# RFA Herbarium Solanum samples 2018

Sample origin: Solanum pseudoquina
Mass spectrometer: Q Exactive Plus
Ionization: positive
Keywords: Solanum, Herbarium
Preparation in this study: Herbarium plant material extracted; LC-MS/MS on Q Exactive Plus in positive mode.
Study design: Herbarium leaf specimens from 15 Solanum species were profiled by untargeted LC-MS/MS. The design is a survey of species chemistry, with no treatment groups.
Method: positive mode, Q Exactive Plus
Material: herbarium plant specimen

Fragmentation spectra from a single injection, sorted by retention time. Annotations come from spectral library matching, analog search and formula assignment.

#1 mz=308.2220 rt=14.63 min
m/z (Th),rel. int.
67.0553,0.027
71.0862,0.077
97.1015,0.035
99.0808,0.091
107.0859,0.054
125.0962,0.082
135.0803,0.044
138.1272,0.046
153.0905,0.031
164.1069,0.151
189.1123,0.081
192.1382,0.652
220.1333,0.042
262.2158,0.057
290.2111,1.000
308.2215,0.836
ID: Ion C18H30NO3+, likely [M+H]+ of C18H29NO3; structure open.
Peaks:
  71.0862 C5H11+
  99.0808 C6H11O+
  107.0859 C8H11+
  125.0962 C8H13O+ loss of C10H17NO2
  135.0803 C9H11O+ loss of C9H19NO2
  138.1272 C9H16N+ loss of C9H14O3
  164.1069 C10H14NO+ loss of C8H16O2
  192.1382 C12H18NO+ loss of C6H12O2
  220.1333 C13H18NO2+ loss of C5H12O
  262.2158 C17H28NO+ loss of CH2O2
  290.2111 C18H28NO2+ loss of H2O
  308.2215 C18H30NO3+ precursor
Candidates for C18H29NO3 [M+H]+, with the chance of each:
  CCCCCc1ccc(C(=O)CCCCCCCC(=O)O)[nH]1 (in silico): 18%
  something else: 82%

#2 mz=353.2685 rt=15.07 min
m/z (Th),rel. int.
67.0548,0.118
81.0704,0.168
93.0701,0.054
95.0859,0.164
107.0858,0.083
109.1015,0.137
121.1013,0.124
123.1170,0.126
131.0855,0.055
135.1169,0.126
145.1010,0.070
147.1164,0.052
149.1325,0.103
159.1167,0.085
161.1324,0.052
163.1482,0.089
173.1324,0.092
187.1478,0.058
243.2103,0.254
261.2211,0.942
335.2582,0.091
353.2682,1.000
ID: Ion formula C21H37O4+; adduct and structure open. Likely class: Fatty Acyls.
Peaks:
  67.0548 C5H7+
  81.0704 C6H9+
  93.0701 C7H9+
  95.0859 C7H11+
  107.0858 C8H11+
  109.1015 C8H13+
  121.1013 C9H13+
  123.1170 C9H15+
  131.0855 C10H11+
  135.1169 C10H15+
  145.1010 C11H13+
  147.1164 C11H15+
  149.1325 C11H17+
  159.1167 C12H15+ loss of C9H22O4
  161.1324 C12H17+ loss of C9H20O4
  163.1482 C12H19+ loss of C9H18O4
  173.1324 C13H17+ loss of C8H20O4
  187.1478 C14H19+ loss of C7H18O4
  243.2103 C18H27+ loss of C3H10O4
  261.2211 C18H29O+ loss of C3H8O3
  335.2582 C21H35O3+ loss of H2O
  353.2682 C21H37O4+ precursor

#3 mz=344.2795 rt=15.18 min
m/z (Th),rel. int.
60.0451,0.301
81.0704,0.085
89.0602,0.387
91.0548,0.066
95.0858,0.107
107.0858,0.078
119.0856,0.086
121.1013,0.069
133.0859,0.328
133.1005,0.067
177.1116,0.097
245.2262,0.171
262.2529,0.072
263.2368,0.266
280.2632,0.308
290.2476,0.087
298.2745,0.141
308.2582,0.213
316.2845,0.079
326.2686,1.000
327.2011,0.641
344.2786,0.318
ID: Ion formula C19H38NO4+; adduct and structure open.
Peaks:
  60.0451 C2H6NO+
  81.0704 C6H9+
  91.0548 C7H7+
  95.0858 C7H11+
  107.0858 C8H11+
  119.0856 C9H11+
  121.1013 C9H13+
  133.1005 C10H13+
  245.2262 C18H29+ loss of CH9NO4
  262.2529 C18H32N+ loss of CH6O4
  263.2368 C18H31O+ loss of CH7NO3
  280.2632 C18H34NO+ loss of CH2O2 + H2O
  290.2476 C19H32NO+ loss of 3 H2O
  298.2745 C18H36NO2+ loss of CH2O2
  308.2582 C19H34NO2+ loss of 2 H2O
  316.2845 C18H38NO3+ loss of CO
  326.2686 C19H36NO3+ loss of H2O
  344.2786 C19H38NO4+ precursor

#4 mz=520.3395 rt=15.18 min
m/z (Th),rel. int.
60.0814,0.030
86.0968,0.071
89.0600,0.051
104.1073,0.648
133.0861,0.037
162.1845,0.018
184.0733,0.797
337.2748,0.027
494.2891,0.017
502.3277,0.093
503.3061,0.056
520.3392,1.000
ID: Fragments are those of a lysophosphatidylcholine. Mass fits LPC 18:2, C26H50NO7P, as [M+H]+. The chain is known only by its carbons and double bonds.
Peaks:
  86.0968 C5H12N+
  104.1073 C5H14NO+
  184.0733 C5H15NO4P+
  520.3392 C26H51NO7P+ precursor

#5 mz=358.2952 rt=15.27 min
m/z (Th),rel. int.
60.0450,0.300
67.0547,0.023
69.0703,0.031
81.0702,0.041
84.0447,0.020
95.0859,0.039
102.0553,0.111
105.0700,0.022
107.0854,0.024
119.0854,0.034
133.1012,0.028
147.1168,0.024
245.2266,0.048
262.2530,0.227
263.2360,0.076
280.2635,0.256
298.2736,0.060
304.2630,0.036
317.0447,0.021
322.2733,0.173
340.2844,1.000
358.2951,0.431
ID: Ion formula C20H40NO4+; adduct and structure open.
Peaks:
  60.0450 C2H6NO+
  81.0702 C6H9+
  102.0553 C4H8NO2+
  245.2266 C18H29+ loss of C2H11NO4
  262.2530 C18H32N+ loss of C2H8O4
  263.2360 C18H31O+ loss of C2H9NO3
  280.2635 C18H34NO+ loss of C2H6O3
  298.2736 C18H36NO2+ loss of C2H4O2
  322.2733 C20H36NO2+ loss of 2 H2O
  340.2844 C20H38NO3+ loss of H2O
  358.2951 C20H40NO4+ precursor

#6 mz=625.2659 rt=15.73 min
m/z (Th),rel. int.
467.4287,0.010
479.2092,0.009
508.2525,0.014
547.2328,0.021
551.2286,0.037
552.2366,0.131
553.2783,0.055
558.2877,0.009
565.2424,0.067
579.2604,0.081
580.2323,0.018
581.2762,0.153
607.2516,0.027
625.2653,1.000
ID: Ion C35H37N4O7+, likely [M+H]+ of C35H36N4O7; structure open. Likely class: Tetrapyrroles and derivatives.
Peaks:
  547.2328 C33H31N4O4+ loss of C2H6O3
  551.2286 C32H31N4O5+ loss of C3H6O2
  579.2604 C34H35N4O5+ loss of CH2O2
  581.2762 C34H37N4O5+ loss of CO2
  625.2653 C35H37N4O7+ precursor

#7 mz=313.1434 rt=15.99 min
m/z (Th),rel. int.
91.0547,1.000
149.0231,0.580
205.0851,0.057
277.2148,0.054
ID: Benzyl butyl phthalate, CCCCOC(=O)c1ccccc1C(=O)OCc1ccccc1 or a close isomer (C19H20O4, [M+H]+). Likely class: Benzene and substituted derivatives.
Peaks:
  91.0547 C7H7+
  149.0231 C8H5O3+ loss of C11H16O
  205.0851 C12H13O3+ loss of C7H8O
Candidates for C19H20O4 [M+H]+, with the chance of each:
  Benzyl butyl phthalate, CCCCOC(=O)c1ccccc1C(=O)OCc1ccccc1: 91%
  something else: 9%

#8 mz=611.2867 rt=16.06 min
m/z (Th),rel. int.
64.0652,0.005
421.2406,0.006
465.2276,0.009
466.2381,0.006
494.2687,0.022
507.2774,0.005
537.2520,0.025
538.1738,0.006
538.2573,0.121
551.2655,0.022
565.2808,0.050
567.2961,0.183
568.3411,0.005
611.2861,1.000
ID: Ion C35H39N4O6+, likely [M+H]+ of C35H38N4O6; structure open. Likely class: Tetrapyrroles and derivatives.
Peaks:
  494.2687 C33H36NO3+ loss of C2H3N3O3
  537.2520 C34H35NO5+•
  551.2655 C33H35N4O4+ loss of C2H4O2
  565.2808 C34H37N4O4+ loss of CH2O2
  567.2961 C34H39N4O4+ loss of CO2
  611.2861 C35H39N4O6+ precursor
Candidates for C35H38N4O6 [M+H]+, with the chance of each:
  CCC1c2cc3[nH]c4c(c3C)C(=O)C(C(=O)O)c4c3nc(cc4[nH]c(cc(n2)C1C)c(C(C)=O)c4C)C(C)C3CCC(=O)OC: 13%
  C=Cc1c(C)c2cc3nc(c(CC(=O)O)c4[nH]c(c(C)c5nc(cc1[nH]2)C(C)=C5CC)c(C)c4C(=O)O)C(CCC(=O)O)C3C: 7%
  C=Cc1c(C)c2cc3nc(c(CC(=O)OC)c4nc(cc5[nH]c(cc1[nH]2)c(C)c5CC)C(C)=C4C(=O)O)C(CCC(=O)O)C3C: 5%
  C=CC1=C(C)c2cc3nc(c(CC(=O)O)c4[nH]c(cc5[nH]c(cc1n2)c(C)c5CC)c(C)c4C(=O)O)C(CCC(=O)O)C3CC: 4%
  CCC1=C(C)C2=NC1=CC1=NC(=C(CC(=O)O)C3=NC(=CC4=NC(=C2)C(CC)=C4C)C(C)C3CCC(=O)OC)C(C(=O)O)=C1C (in silico): 3%
  something else: 68%

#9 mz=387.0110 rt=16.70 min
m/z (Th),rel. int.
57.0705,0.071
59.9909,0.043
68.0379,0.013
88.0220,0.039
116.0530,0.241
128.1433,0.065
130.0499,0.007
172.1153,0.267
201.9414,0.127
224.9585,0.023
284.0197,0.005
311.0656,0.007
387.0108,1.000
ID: No confident match or formula.

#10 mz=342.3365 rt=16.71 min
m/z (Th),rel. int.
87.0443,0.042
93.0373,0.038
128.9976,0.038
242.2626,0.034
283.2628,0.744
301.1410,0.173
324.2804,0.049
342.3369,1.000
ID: Ion formula C21H44NO2+; adduct and structure open.
Peaks:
  87.0443 C4H7O2+
  283.2628 C18H35O2+ loss of C3H9N
  342.3369 C21H44NO2+ precursor

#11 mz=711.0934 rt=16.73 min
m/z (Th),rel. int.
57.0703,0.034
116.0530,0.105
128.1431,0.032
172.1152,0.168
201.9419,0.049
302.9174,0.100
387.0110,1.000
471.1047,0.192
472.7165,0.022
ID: No confident match or formula.

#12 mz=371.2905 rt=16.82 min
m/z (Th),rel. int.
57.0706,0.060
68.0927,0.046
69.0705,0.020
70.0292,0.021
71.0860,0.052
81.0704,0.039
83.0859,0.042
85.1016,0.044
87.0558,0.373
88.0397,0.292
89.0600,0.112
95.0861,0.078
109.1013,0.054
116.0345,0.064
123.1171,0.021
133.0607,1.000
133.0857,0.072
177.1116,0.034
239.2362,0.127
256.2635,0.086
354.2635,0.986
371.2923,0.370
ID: [M+H]+ of C20H38N2O4; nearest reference N(C(=O)CCCCCCCCCCCCCCC)C(CC(N)=O)C(=O)O, or a close isomer. Chain, branch and double-bond positions are not determined.
Peaks:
  81.0704 C6H9+
  83.0859 C6H11+
  85.1016 C6H13+
  87.0558 C3H7N2O+
  88.0397 C3H6NO2+
  95.0861 C7H11+
  109.1013 C8H13+
  116.0345 C4H6NO3+
  123.1171 C9H15+
  133.0607 C4H9N2O3+
  239.2362 C16H31O+ loss of C4H8N2O3
  256.2635 C16H34NO+ loss of C4H5NO3
  354.2635 C20H36NO4+ loss of NH3
  371.2923 C20H39N2O4+ precursor

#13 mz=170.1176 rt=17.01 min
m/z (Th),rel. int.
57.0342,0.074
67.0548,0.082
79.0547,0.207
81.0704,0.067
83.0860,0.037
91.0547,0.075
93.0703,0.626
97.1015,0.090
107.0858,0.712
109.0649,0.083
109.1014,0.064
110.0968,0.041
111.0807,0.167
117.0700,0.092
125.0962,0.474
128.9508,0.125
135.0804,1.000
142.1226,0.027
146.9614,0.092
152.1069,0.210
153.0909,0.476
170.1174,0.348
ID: Ion formula C9H16NO2+; adduct and structure open.
Peaks:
  57.0342 C3H5O+ loss of C6H11NO
  67.0548 C5H7+ loss of C4H9NO2
  79.0547 C6H7+ loss of C3H9NO2
  81.0704 C6H9+ loss of C3H7NO2
  91.0547 C7H7+ loss of C2H9NO2
  93.0703 C7H9+ loss of C2H7NO2
  97.1015 C7H13+ loss of C2H3NO2
  107.0858 C8H11+ loss of CH5NO2
  109.0649 C7H9O+ loss of C2H7NO
  109.1014 C8H13+ loss of CH3NO2
  110.0968 C7H12N+ loss of C2H4O2
  111.0807 C7H11O+ loss of C2H5NO
  117.0700 C9H9+ loss of 2 H2O + NH3
  125.0962 C8H13O+ loss of CH3NO
  135.0804 C9H11O+ loss of H2O + NH3
  152.1069 C9H14NO+ loss of H2O
  153.0909 C9H13O2+ loss of NH3
  170.1174 C9H16NO2+ precursor

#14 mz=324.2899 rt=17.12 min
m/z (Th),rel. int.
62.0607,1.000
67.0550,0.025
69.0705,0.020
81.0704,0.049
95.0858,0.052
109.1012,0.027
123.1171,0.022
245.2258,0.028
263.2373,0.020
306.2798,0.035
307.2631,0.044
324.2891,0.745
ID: [M+H]+ of NAE 18:2, C20H37NO2.
Peaks:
  62.0607 C2H8NO+
  81.0704 C6H9+
  95.0858 C7H11+
  307.2631 C20H35O2+ loss of NH3
  324.2891 C20H38NO2+ precursor

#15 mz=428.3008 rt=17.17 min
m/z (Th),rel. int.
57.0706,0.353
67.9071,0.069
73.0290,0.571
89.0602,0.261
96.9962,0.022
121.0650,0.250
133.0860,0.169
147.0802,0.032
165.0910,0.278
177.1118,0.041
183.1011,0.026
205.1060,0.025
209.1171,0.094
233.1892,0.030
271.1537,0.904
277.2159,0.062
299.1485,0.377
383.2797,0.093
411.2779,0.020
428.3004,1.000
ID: Ion C23H42NO6+, likely [M+NH4]+ of C23H38O6; structure open. Likely class: Benzene and substituted derivatives.
Peaks:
  57.0706 C4H9+
  73.0290 C3H5O2+
  121.0650 C8H9O+
  165.0910 C10H13O2+
  209.1171 C12H17O3+
  271.1537 C14H23O5+ loss of C9H19NO
  277.2159 C18H29O2+ loss of C5H13NO4
  299.1485 C15H23O6+ loss of C8H19N
  383.2797 C22H39O5+ loss of CH3NO
  428.3004 C23H42NO6+ precursor
Candidates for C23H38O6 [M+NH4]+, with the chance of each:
  CC(C)(C)CC(C)(C)c1ccc(OCCOCCOCCOCCOC=O)cc1 (in silico): 19%
  something else: 81%

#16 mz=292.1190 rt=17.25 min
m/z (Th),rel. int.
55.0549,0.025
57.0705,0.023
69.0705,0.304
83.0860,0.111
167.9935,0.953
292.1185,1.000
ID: Ion C16H22NS2+, likely [M+H]+ of C16H21NS2; structure open. Likely class: Benzothiazoles.
Peaks:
  69.0705 C5H9+
  83.0860 C6H11+
  167.9935 C7H6NS2+ loss of C9H16
  292.1185 C16H22NS2+ precursor

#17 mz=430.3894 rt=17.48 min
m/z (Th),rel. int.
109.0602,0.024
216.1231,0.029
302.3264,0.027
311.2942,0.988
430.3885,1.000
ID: Ion formula C25H52NO4+; adduct and structure open.
Peaks:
  311.2942 C20H39O2+ loss of C5H13NO2
  430.3885 C25H52NO4+ precursor

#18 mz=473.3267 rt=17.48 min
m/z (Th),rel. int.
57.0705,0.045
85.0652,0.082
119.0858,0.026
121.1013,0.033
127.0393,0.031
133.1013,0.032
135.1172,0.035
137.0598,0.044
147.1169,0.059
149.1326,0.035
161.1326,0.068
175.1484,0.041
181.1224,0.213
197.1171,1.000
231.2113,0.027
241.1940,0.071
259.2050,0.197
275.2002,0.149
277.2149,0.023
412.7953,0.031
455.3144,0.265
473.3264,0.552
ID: Ion formula C29H45O5+; adduct and structure open.
Peaks:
  57.0705 C4H9+
  85.0652 C5H9O+
  137.0598 C8H9O2+
  147.1169 C11H15+
  161.1326 C12H17+
  175.1484 C13H19+
  181.1224 C11H17O2+
  197.1171 C11H17O3+
  259.2050 C18H27O+
  275.2002 C18H27O2+ loss of C11H18O3
  455.3144 C29H43O4+ loss of H2O
  473.3264 C29H45O5+ precursor

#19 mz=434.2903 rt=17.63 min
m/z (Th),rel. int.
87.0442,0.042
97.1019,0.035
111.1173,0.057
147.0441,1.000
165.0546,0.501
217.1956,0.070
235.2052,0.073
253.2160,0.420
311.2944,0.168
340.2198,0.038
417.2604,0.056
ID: Ion formula C25H40NO5+; adduct and structure open. Likely class: Cinnamic acids and derivatives.
Peaks:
  87.0442 C4H7O2+
  111.1173 C8H15+
  147.0441 C9H7O2+
  165.0546 C9H9O3+
  217.1956 C16H25+
  235.2052 C16H27O+ loss of C9H13NO4
  253.2160 C16H29O2+ loss of C9H11NO3

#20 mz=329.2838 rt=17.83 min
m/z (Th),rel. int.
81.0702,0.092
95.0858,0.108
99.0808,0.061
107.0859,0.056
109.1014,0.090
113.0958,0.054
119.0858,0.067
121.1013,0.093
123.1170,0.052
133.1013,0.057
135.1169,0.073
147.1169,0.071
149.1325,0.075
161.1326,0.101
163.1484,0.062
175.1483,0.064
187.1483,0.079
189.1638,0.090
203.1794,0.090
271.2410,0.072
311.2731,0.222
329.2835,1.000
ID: Ion formula C23H37O+; adduct and structure open.
Peaks:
  81.0702 C6H9+
  95.0858 C7H11+
  99.0808 C6H11O+
  107.0859 C8H11+
  109.1014 C8H13+
  113.0958 C7H13O+
  119.0858 C9H11+
  121.1013 C9H13+
  123.1170 C9H15+
  133.1013 C10H13+ loss of C13H24O
  135.1169 C10H15+ loss of C13H22O
  147.1169 C11H15+ loss of C12H22O
  149.1325 C11H17+ loss of C12H20O
  161.1326 C12H17+ loss of C11H20O
  163.1484 C12H19+ loss of C11H18O
  175.1483 C13H19+ loss of C10H18O
  187.1483 C14H19+ loss of C9H18O
  189.1638 C14H21+ loss of C9H16O
  203.1794 C15H23+ loss of C8H14O
  311.2731 C23H35+ loss of H2O
  329.2835 C23H37O+ precursor

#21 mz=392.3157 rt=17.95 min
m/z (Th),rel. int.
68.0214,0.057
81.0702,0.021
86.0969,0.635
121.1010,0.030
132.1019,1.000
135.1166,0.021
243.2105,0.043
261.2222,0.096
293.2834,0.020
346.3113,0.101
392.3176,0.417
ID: Ion C24H42NO3+, likely [M+H]+ of C24H41NO3; structure open. Likely class: Carboxylic acids and derivatives.
Peaks:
  86.0969 C5H12N+
  132.1019 C6H14NO2+
  243.2105 C18H27+ loss of C6H15NO3
  261.2222 C18H29O+ loss of C6H13NO2
  346.3113 C23H40NO+ loss of CH2O2
  392.3176 C24H42NO3+ precursor

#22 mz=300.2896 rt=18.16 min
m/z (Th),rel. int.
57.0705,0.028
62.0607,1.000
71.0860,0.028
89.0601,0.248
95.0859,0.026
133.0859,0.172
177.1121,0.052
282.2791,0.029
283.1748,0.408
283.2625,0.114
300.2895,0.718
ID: [M+H]+ of NAE 16:0, C18H37NO2 (rule-based lipid annotation).
Peaks:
  62.0607 C2H8NO+
  283.2625 C18H35O2+ loss of NH3
  300.2895 C18H38NO2+ precursor

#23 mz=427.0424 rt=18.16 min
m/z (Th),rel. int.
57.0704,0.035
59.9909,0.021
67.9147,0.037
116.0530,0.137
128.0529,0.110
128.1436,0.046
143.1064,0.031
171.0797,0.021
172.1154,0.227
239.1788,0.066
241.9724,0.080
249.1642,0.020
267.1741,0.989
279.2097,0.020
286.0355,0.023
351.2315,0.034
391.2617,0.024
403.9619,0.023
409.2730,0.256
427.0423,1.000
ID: No annotation.

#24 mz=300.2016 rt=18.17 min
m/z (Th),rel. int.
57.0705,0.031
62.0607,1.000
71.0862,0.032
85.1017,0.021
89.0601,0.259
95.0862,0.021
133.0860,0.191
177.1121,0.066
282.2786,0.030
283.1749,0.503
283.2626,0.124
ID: Ion formula C12H30NO7+; adduct and structure open. Likely class: Organooxygen compounds.
Peaks:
  89.0601 C4H9O2+
  133.0860 C6H13O3+ loss of C6H17NO4
  283.1749 C12H27O7+ loss of NH3

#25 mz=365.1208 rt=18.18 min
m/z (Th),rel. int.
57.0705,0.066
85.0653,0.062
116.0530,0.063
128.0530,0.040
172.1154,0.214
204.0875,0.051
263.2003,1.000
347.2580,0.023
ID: No annotation.
